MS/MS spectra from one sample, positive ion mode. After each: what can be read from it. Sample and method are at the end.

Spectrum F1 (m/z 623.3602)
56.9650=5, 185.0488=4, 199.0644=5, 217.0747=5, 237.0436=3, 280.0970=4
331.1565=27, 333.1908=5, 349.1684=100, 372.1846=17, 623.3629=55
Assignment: Unknown. CE 27.5.

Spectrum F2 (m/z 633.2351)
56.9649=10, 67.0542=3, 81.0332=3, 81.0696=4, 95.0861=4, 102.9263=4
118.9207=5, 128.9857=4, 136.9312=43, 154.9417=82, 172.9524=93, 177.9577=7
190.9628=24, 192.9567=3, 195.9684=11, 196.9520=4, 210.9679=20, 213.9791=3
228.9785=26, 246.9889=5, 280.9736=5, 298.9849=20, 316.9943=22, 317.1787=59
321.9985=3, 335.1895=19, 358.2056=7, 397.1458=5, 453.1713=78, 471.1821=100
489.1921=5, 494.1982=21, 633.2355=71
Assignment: Not annotated. CE 27.5.

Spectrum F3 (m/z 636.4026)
125.0001=6 = C2H6O4P+, 144.0809=7 = C10H10N+, 176.1435=10 = C12H18N+, 202.1591=84 = C14H20N+, 220.1698=9 = C14H22NO+, 300.1360=100 = C14H23NO4P+
636.4026=5 = C35H59NO7P+ precursor
Assignment: C35H59NO7P+ fits the precursor and fragments; [M+H]+ of C35H58NO7P. Structure not assigned. CE 27.5.

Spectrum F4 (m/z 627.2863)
55.0551=4, 57.0344=4 = C3H5O+, 61.0293=6 = C2H5O2+, 67.0551=12 = C5H7+, 69.0707=7 = C5H9+, 70.0658=5
79.0551=6 = C6H7+, 81.0706=32 = C6H9+, 83.0498=4, 83.0861=4, 85.0290=8 = C4H5O2+, 91.0395=4
91.0549=11 = C7H7+, 93.0706=8 = C7H9+, 95.0497=4, 95.0862=8 = C7H11+, 97.0654=6 = C6H9O+, 105.0704=17 = C8H9+
107.0858=8 = C8H11+, 119.0859=9 = C9H11+, 121.1016=10 = C9H13+, 123.1171=14 = C9H15+, 147.0442=4 = C9H7O2+, 147.1170=40 = C11H15+
165.1277=18 = C11H17O+, 229.1435=6 = C12H21O4+, 267.1593=36 = C15H23O4+, 285.1698=100 = C15H25O5+
Assignment: The ion is C27H47O16+. CE 27.5.

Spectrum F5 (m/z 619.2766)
91.0548=6 = C7H7+, 108.0812=5 = C7H10N+, 119.0495=10 = C8H7O+, 136.0759=32 = C8H10NO+, 147.0442=29 = C9H7O2+, 164.0708=9 = C9H10NO2+
166.0866=4, 201.0659=4, 213.0663=5 = C12H9N2O2+, 213.1014=3, 241.0974=4 = C14H13N2O2+, 269.0925=6 = C15H13N2O3+
273.1597=3, 281.1288=5 = C17H17N2O2+, 283.1073=7, 299.1390=7 = C17H19N2O3+, 309.2540=4, 311.1028=36 = C17H15N2O4+
325.1187=4 = C18H17N2O4+, 327.2645=9, 329.1133=100 = C17H17N2O5+, 438.2026=11 = C24H28N3O5+ (C9H11NO3 lost), 450.2023=7 = C25H28N3O5+ (C8H11NO3 lost), 473.3017=12
601.2643=10
Assignment: C33H39N4O8+; most likely C33H38N4O8 as [M+H]+. No structure assigned. Likely class: Tetrapyrroles and derivatives. CE 27.5.

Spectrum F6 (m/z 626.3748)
55.0551=16 = C4H7+, 67.0551=23 = C5H7+, 69.0343=17 = C4H5O+, 69.0707=69 = C5H9+, 79.0548=13 = C6H7+, 81.0341=14 = C5H5O+
81.0706=78 = C6H9+, 83.0863=15 = C6H11+, 85.0291=32 = C4H5O2+, 87.0083=12 = C3H3O3+, 91.0548=12 = C7H7+, 93.0705=33 = C7H9+
95.0496=14 = C6H7O+, 95.0861=56 = C7H11+, 97.0291=15 = C5H5O2+, 97.0653=13 = C6H9O+, 105.0704=30 = C8H9+, 107.0859=34 = C8H11+
109.1017=40 = C8H13+, 111.1173=21 = C8H15+, 119.0859=17 = C9H11+, 121.1015=37 = C9H13+, 123.1172=71 = C9H15+, 127.0392=19 = C6H7O3+
135.1171=16 = C10H15+, 139.1118=22 = C9H15O+, 147.1170=20 = C11H15+, 149.1326=18 = C11H17+, 151.1120=14 = C10H15O+, 165.1276=30 = C11H17O+
271.2422=22 = C20H31+, 277.2524=12, 289.2526=79 = C20H33O+, 307.2633=100 = C20H35O2+, 325.2741=13 = C20H37O3+, 555.3169=23 = C29H47O10+ (H9NO3 lost)
Assignment: C29H56NO13+; most likely C29H52O13 as [M+NH4]+. No structure assigned. CE 27.5.

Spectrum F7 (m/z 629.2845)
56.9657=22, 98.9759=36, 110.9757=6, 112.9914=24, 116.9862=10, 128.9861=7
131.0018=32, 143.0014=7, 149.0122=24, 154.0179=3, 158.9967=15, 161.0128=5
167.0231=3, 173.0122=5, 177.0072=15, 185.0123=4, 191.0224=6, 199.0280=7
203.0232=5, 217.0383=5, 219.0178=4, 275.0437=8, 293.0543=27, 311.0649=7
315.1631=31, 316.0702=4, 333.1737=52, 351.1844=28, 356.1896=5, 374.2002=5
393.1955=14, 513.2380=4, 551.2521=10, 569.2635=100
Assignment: Unassigned. CE 27.5.

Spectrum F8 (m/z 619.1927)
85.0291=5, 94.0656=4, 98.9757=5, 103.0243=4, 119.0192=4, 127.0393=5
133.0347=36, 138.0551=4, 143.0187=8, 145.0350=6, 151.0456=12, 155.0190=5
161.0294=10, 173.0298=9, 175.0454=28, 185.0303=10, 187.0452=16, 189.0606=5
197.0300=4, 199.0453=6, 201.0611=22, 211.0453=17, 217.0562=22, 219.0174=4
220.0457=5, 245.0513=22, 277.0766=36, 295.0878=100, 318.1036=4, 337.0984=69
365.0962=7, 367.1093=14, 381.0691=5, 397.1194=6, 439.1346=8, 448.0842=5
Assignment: No annotation. CE 27.5.

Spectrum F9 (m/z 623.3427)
55.0552=15 = C4H7+, 61.0293=17 = C2H5O2+, 67.0551=38 = C5H7+, 69.0708=14 = C5H9+, 79.0550=29 = C6H7+, 81.0707=32 = C6H9+
83.0861=14 = C6H11+, 85.0291=17 = C4H5O2+, 91.0395=12 = C3H7O3+, 91.0548=39 = C7H7+, 93.0704=28 = C7H9+, 95.0862=19 = C7H11+
97.0291=15 = C5H5O2+, 105.0704=29 = C8H9+, 107.0861=15 = C8H11+, 117.0701=29 = C9H9+, 119.0856=15 = C9H11+, 121.1014=11 = C9H13+
129.0701=28 = C10H9+, 131.0857=35 = C10H11+, 133.1015=11 = C10H13+, 141.0701=14 = C11H9+, 143.0858=24 = C11H11+, 145.1013=16 = C11H13+
155.0855=19 = C12H11+, 157.1018=12 = C12H13+, 169.1014=11 = C13H13+, 171.1167=10 = C13H15+, 183.1173=10 = C14H15+, 333.2209=12
351.2316=36, 369.2428=31 = C24H33O3+, 387.2533=15 = C24H35O4+, 425.2683=10, 443.2798=100 = C27H39O5+ (C6H12O6 lost), 461.2902=66 = C27H41O6+ (C6H10O5 lost)
Assignment: The ion is C33H51O11+. CE 27.5.

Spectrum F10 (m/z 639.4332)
58.0660=6 = C3H8N+, 72.0816=13 = C4H10N+, 86.0971=23 = C5H12N+, 100.1126=100 = C6H14N+, 140.1436=3, 228.1598=7 = C12H22NO3+
285.2177=5 = C15H29N2O3+, 299.2330=8 = C16H31N2O3+, 327.2278=14 = C17H31N2O4+, 440.3120=3, 458.3239=6 = C23H44N3O6+ (C10H15NO2 lost), 611.4382=34 = C32H59N4O7+ (CO lost)
639.4384=14 = C33H59N4O8+ precursor
Assignment: C33H59N4O8+; most likely C33H58N4O8 as [M+H]+. No structure assigned. Likely class: Peptidomimetics. CE 27.5.
Candidates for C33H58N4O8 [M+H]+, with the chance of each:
Sporidesmolide-I, CC(C)CC1N=C(O)C(C(C)C)N=C(O)C(C(C)C)OC(=O)C(CC(C)C)N(C)C(=O)C(C(C)C)N=C(O)C(C(C)C)OC1=O (0.30)
CC(C)CC1NC(=O)C(C(C)C)NC(=O)CC(C)COC(=O)C(CC(C)C)N(C)C(=O)C(C(C)C)NC(=O)C(C(C)C)OC1=O (0.15)
not listed (0.55)

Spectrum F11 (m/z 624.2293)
69.0343=6 = C4H5O+, 81.0342=4 = C5H5O+, 85.0291=11 = C4H5O2+, 87.0083=4, 91.0549=4, 97.0291=6 = C5H5O2+
105.0187=3, 105.0704=5 = C8H9+, 109.0289=4 = C6H5O2+, 115.0546=4, 122.0367=4, 127.0393=8 = C6H7O3+
133.0648=3, 137.0598=100 = C8H9O2+, 145.0499=4 = C6H9O4+, 160.0519=4, 161.0599=15 = C10H9O2+, 163.0757=4 = C10H11O2+
175.0756=44 = C11H11O2+, 187.0755=19 = C12H11O2+, 189.0913=4, 191.0857=7 = C15H11+, 199.0752=6 = C13H11O2+, 205.0859=6 = C12H13O3+
219.0806=11 = C16H11O+, 231.0807=3, 235.0962=8, 247.0756=5 = C17H11O2+, 251.1069=22 = C17H15O2+, 279.1018=17 = C18H15O3+
291.1013=7, 311.1279=53 = C19H19O4+, 323.1279=15 = C20H19O4+, 330.2647=3, 341.1389=13 = C20H21O5+
Assignment: C29H38NO14+; most likely C29H34O14 as [M+NH4]+. No structure assigned. Likely class: 2-arylbenzofuran flavonoids. CE 27.5.

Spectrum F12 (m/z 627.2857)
55.0552=3, 57.0344=4 = C3H5O+, 61.0293=4, 67.0551=7 = C5H7+, 69.0708=6 = C5H9+, 79.0549=5 = C6H7+
81.0706=30 = C6H9+, 83.0863=4, 85.0292=5 = C4H5O2+, 91.0548=10 = C7H7+, 93.0706=4, 95.0861=7 = C7H11+
97.0655=4 = C6H9O+, 105.0703=15 = C8H9+, 107.0859=6 = C8H11+, 119.0858=12 = C9H11+, 121.1015=9 = C9H13+, 123.1172=14 = C9H15+
147.1169=37 = C11H15+, 165.1276=17 = C11H17O+, 229.1432=4 = C12H21O4+, 267.1591=26 = C15H23O4+, 285.1697=100 = C15H25O5+, 447.2226=6 = C21H35O10+ (C6H12O6 lost)
Assignment: C27H47O16+; most likely C27H46O16 as [M+H]+. No structure assigned. CE 27.5.

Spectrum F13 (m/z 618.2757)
79.0549=5 = C6H7+, 85.0290=8 = C4H5O2+, 91.0549=8 = C7H7+, 103.0547=8 = C8H7+, 105.0703=25 = C8H9+, 107.0499=3
118.0416=6, 119.0492=3, 121.0650=6 = C8H9O+, 133.0649=27 = C9H9O+, 135.0805=4 = C9H11O+, 137.0598=6 = C8H9O2+
149.0600=13 = C9H9O2+, 150.0676=12 = C9H10O2+•, 151.0757=4 = C9H11O2+, 161.0599=15 = C10H9O2+, 165.0910=14 = C10H13O2+, 167.0703=23 = C9H11O3+
177.0549=4, 179.0708=4, 181.0858=8 = C10H13O3+, 193.0860=100 = C11H13O3+, 209.0810=29 = C11H13O4+, 211.0965=65 = C11H15O4+
371.1386=4
Assignment: C28H44NO14+; most likely C28H40O14 as [M+NH4]+. No structure assigned. CE 27.5.

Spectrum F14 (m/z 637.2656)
55.0551=6 = C4H7+, 67.0551=9 = C5H7+, 69.0707=5 = C5H9+, 79.0549=7 = C6H7+, 81.0705=10 = C6H9+, 91.0550=6 = C7H7+
93.0706=7 = C7H9+, 95.0861=7 = C7H11+, 195.0915=6 = C13H11N2+, 208.0997=5, 209.1069=7, 210.1151=6
223.0871=8 = C14H11N2O+, 223.1222=5, 224.0944=17 = C14H12N2O+•, 225.1030=5 = C14H13N2O+, 225.1382=8, 235.0870=7 = C15H11N2O+
251.0818=5 = C15H11N2O2+, 251.1186=6 = C16H15N2O+, 253.1338=23 = C16H17N2O+, 256.1211=5, 263.0817=7 = C16H11N2O2+, 275.2004=6
277.2162=11, 279.1128=5 = C17H15N2O2+, 291.0767=8 = C17H11N2O3+, 297.1215=5, 309.2429=6, 325.1193=6 = C18H17N2O4+
351.0975=34 = C19H15N2O5+, 369.1081=18 = C19H17N2O6+, 517.2239=5, 577.2457=31 = C34H33N4O5+ (C2H4O2 lost), 605.2396=100 = C35H33N4O6+ (CH4O lost), 637.2653=28 = C36H37N4O7+ precursor
Assignment: C36H37N4O7+; most likely C36H36N4O7 as [M+H]+. No structure assigned. Likely class: Tetrapyrroles and derivatives. CE 27.5.

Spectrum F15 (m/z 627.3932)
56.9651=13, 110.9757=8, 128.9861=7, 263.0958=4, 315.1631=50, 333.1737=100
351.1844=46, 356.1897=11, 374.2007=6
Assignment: No annotation. CE 27.5.

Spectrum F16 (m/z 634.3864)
125.0001=6 = C2H6O4P+, 144.0808=8 = C10H10N+, 158.0964=3, 176.1435=10 = C12H18N+, 202.1591=87 = C14H20N+, 220.1697=10 = C14H22NO+
300.1359=100 = C14H23NO4P+, 634.3881=5 = C35H57NO7P+ precursor
Assignment: Formula only (level 4): C35H56NO7P, [M+H]+. CE 27.5.

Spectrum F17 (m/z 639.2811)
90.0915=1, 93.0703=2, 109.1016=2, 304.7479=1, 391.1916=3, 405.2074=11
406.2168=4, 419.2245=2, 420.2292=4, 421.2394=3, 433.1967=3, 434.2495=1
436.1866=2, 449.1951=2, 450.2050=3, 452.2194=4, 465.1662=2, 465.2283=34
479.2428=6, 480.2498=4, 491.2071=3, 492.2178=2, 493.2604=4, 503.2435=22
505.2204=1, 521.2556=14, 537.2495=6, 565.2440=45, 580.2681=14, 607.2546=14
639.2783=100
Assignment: No confident match or formula. CE 27.5.

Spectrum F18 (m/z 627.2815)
91.0548=2 = C7H7+, 174.0914=4 = C11H12NO+, 187.1231=4 = C12H15N2+, 215.1186=2 = C13H15N2O+, 225.1026=3 = C14H13N2O+, 227.1185=2 = C14H15N2O+
239.1182=2 = C15H15N2O+, 241.1347=2 = C15H17N2O+, 243.1132=20 = C14H15N2O2+, 267.1133=5 = C16H15N2O2+, 301.1554=3 = C17H21N2O3+, 325.1552=6 = C19H21N2O3+
327.1338=4, 342.1246=2 = C21H16N3O2+, 344.1405=2 = C21H18N3O2+, 348.1355=3 = C20H18N3O3+, 356.1407=3 = C22H18N3O2+, 358.1564=3 = C22H20N3O2+
372.1732=3, 400.1654=2, 432.1936=2 = C25H26N3O4+ (C10H13NO3 lost), 451.1775=3, 463.2138=3, 465.1889=10
479.2068=4, 480.2156=3, 481.2222=2, 492.2179=2 = C32H30NO4+ (C3H9N3O3 lost), 493.2278=4, 504.2147=3 = C28H30N3O6+ (C7H9NO lost)
507.2405=5, 535.2356=5 = C32H31N4O4+ (C3H8O3 lost), 549.2496=10 = C33H33N4O4+ (C2H6O3 lost), 567.2610=48 = C33H35N4O5+ (C2H4O2 lost), 595.2553=33 = C34H35N4O6+ (CH4O lost), 627.2807=100 = C35H39N4O7+ precursor
Assignment: C35H39N4O7+; most likely C35H38N4O7 as [M+H]+. No structure assigned. Likely class: Tetrapyrroles and derivatives. CE 27.5.
Candidates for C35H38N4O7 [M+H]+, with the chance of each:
C=CC1=C(C)C(=CC2=NC(=C3c4[nH]c(Cc5[nH]c(C=O)c(C)c5CC)c(C)c4C(=O)C3C(=O)OC)C(CCC(=O)O)C2C)NC1=O (0.11)
not listed (0.89)

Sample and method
Source given for the study: Broussonetia papyrifera
Acquired on: Q Exactive
Project: Reference metabolome of Broussonetia papyrifera, several tissues, redundant spectra removed
